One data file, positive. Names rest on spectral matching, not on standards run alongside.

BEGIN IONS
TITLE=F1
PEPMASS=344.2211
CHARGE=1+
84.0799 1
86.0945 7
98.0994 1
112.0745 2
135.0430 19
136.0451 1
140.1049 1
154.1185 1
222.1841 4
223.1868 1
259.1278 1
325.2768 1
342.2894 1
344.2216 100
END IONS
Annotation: C21H29NO3, seen as [M+H]+. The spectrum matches Piperolein B, O=C(CCCCCCC=Cc1ccc2c(c1)OCO2)N1CCCCC1 (MSI level 2). Class: Organoheterocyclic compounds / Benzodioxoles. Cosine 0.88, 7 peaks. Retention 309 s.
Peaks: m/z 84.0799 C5H10N+ tetrahydropyridinium (piperidine type); m/z 86.0945 C5H12N+ (*N1CCCCC1); m/z 112.0745 C6H10NO+ (*C(=O)N1CCCCC1); m/z 135.0430 C8H7O2+; m/z 222.1841 C14H24NO+ (*C=CCCCCCCC(=O)N1CCCCC1); m/z 344.2216 C21H30NO3+ (precursor)

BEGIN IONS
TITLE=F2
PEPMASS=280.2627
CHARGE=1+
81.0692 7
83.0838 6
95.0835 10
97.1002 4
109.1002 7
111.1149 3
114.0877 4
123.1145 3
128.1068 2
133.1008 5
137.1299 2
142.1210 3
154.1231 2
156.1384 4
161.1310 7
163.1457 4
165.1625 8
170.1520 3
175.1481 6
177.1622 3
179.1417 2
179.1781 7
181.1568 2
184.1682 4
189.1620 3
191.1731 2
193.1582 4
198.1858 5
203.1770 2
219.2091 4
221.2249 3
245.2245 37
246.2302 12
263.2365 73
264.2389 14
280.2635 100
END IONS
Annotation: Composition C18H34NO+; not identified further. Confidence 1.00. Retention 352 s.
Peaks: m/z 81.0692 C6H9+; m/z 83.0838 C6H11+; m/z 95.0835 C7H11+; m/z 97.1002 C7H13+; m/z 109.1002 C8H13+; m/z 111.1149 C8H15+; m/z 123.1145 C9H15+; m/z 133.1008 C10H13+; m/z 156.1384 C9H18NO+; m/z 163.1457 C12H19+; m/z 165.1625 C12H21+; m/z 179.1781 C13H23+; m/z 184.1682 C11H22NO+ loss of C7H12; m/z 193.1582 C13H21O+ loss of C5H13N; m/z 219.2091 C16H27+ loss of C2H7NO; m/z 245.2245 C18H29+ loss of H2O + NH3; m/z 263.2365 C18H31O+ loss of NH3; m/z 280.2635 C18H34NO+ (precursor)

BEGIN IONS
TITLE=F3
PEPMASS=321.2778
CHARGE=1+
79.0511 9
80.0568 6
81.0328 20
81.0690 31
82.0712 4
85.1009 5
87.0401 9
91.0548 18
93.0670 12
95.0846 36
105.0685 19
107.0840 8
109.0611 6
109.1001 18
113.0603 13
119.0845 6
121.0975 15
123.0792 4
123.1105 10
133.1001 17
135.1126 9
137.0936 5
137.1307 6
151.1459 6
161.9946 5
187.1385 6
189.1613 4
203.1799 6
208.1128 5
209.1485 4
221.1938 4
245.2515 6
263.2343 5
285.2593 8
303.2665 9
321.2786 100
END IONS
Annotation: Composition C21H37O2+; not identified further. Confidence 1.00. Retention 354 s.
Peaks: m/z 81.0328 C5H5O+; m/z 81.0690 C6H9+; m/z 85.1009 C6H13+; m/z 91.0548 C7H7+; m/z 95.0846 C7H11+; m/z 105.0685 C8H9+; m/z 107.0840 C8H11+; m/z 109.1001 C8H13+; m/z 113.0603 C6H9O2+; m/z 119.0845 C9H11+; m/z 123.0792 C8H11O+; m/z 133.1001 C10H13+; m/z 137.1307 C10H17+; m/z 151.1459 C11H19+; m/z 189.1613 C14H21+; m/z 263.2343 C18H31O+ loss of C3H6O; m/z 303.2665 C21H35O+ loss of H2O; m/z 321.2786 C21H37O2+ (precursor)
Candidates for C21H36O2 [M+H]+, with the chance of each: 0.30 pregnanediol, CC(O)C1CCC2C3CCC4CC(O)CCC4(C)C3CCC12C; 0.04 bolasterone m, CC1CC2CC(O)CCC2(C)C2CCC3(C)C(CCC3(C)O)C12; 0.03 11,17-Dimethyl-5alpha-androstane-11beta,17beta-diol, CC1(O)CC2(C)C(CCC2(C)O)C2CCC3CCCCC3(C)C21; 0.63 not listed

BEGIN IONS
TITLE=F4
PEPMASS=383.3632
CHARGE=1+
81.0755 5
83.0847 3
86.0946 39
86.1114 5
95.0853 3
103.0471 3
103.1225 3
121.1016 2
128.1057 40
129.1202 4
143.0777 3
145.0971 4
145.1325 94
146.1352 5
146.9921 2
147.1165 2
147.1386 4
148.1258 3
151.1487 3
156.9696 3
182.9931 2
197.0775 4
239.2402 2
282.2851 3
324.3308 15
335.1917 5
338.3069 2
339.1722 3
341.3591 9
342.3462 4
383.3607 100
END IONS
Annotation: C23H47N2O2+; most likely C23H46N2O2 as [M+H]+. No structure assigned. Confidence 0.95. Retention 363 s.
Peaks: m/z 86.0946 C5H12N+; m/z 128.1057 C7H14NO+; m/z 145.0971 C6H13N2O2+; m/z 145.1325 C7H17N2O+; m/z 383.3607 C23H47N2O2+ (precursor)
Candidates for C23H46N2O2 [M+H]+, with the chance of each: 0.19 CCCCCCCCCCCCCCCC(=O)NCCCCCNC(C)=O (in silico); 0.81 not listed

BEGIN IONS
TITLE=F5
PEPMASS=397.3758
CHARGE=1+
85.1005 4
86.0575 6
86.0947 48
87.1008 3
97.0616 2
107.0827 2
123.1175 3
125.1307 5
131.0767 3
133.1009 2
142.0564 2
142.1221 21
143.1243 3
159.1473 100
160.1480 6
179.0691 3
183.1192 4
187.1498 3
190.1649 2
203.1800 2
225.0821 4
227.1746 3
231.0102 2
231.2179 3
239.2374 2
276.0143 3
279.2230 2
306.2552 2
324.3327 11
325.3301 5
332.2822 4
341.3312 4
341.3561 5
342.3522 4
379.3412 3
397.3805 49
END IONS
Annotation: C24H49N2O2+; most likely C24H48N2O2 as [M+H]+. No structure assigned. Confidence 0.92. Retention 379 s.
Peaks: m/z 86.0947 C5H12N+; m/z 125.1307 C9H17+; m/z 142.1221 C8H16NO+; m/z 159.1473 C8H19N2O+; m/z 397.3805 C24H49N2O2+ (precursor)
Candidates for C24H48N2O2 [M+H]+, with the chance of each: 0.13 CCCCCCCCCCCCCCCC(=O)NCCCCCNC(=O)CC (in silico); 0.87 not listed

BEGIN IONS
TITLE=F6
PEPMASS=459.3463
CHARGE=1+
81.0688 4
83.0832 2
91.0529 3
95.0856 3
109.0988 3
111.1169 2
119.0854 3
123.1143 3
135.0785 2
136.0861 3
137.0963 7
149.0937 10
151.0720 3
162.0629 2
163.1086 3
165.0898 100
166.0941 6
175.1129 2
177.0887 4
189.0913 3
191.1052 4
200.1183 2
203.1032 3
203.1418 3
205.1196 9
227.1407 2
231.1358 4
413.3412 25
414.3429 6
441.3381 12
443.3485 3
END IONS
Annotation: Composition C29H47O4+; not identified further. Confidence 1.00. Retention 427 s.
Peaks: m/z 81.0688 C6H9+; m/z 137.0963 C9H13O+; m/z 149.0937 C10H13O+; m/z 165.0898 C10H13O2+; m/z 191.1052 C12H15O2+; m/z 205.1196 C13H17O2+; m/z 413.3412 C28H45O2+ loss of CH2O2

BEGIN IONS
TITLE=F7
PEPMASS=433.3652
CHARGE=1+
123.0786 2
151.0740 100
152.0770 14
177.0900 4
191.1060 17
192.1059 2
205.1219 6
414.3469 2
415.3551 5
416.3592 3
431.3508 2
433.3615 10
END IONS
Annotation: C28H49O3+; most likely C28H48O3 as [M+H]+. No structure assigned. Class: Prenol lipids. Confidence 0.96. Retention 437 s.
Peaks: m/z 151.0740 C9H11O2+; m/z 177.0900 C11H13O2+; m/z 191.1060 C12H15O2+; m/z 205.1219 C13H17O2+; m/z 415.3551 C28H47O2+ loss of H2O; m/z 433.3615 C28H49O3+ (precursor)
Candidates for C28H48O3 [M+H]+, with the chance of each: 0.30 13'-Hydroxy-gamma-tocopherol, Cc1c(O)cc2c(c1C)OC(C)(CCCC(C)CCCC(C)CCCC(C)CO)CC2; 0.04 Cc1cc(O)c(C)c2c1OC(C)(CCCC(C)CCCC(C)CCCC(C)CO)CC2 (in silico); 0.66 not listed

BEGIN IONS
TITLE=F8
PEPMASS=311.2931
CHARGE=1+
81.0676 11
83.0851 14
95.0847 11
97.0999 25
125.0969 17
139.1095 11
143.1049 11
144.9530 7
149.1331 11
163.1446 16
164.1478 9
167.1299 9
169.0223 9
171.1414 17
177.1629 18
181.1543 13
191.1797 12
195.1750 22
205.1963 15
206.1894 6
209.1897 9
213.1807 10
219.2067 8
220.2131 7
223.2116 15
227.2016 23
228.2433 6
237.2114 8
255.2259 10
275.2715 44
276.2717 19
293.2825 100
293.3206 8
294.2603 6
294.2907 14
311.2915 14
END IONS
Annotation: Composition C20H39O2+; not identified further. Confidence 0.99. Retention 461 s.
Peaks: m/z 83.0851 C6H11+; m/z 95.0847 C7H11+; m/z 97.0999 C7H13+; m/z 139.1095 C9H15O+; m/z 143.1049 C8H15O2+; m/z 209.1897 C14H25O+; m/z 275.2715 C20H35+ loss of 2 H2O; m/z 293.2825 C20H37O+ loss of H2O; m/z 311.2915 C20H39O2+ (precursor)

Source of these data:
Species: Homo sapiens
Acquired on: maXis
Extract: methanol-water (1:1)
Material: feces
Clinical group: healthy
Method: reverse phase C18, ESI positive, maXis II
Title: twin study
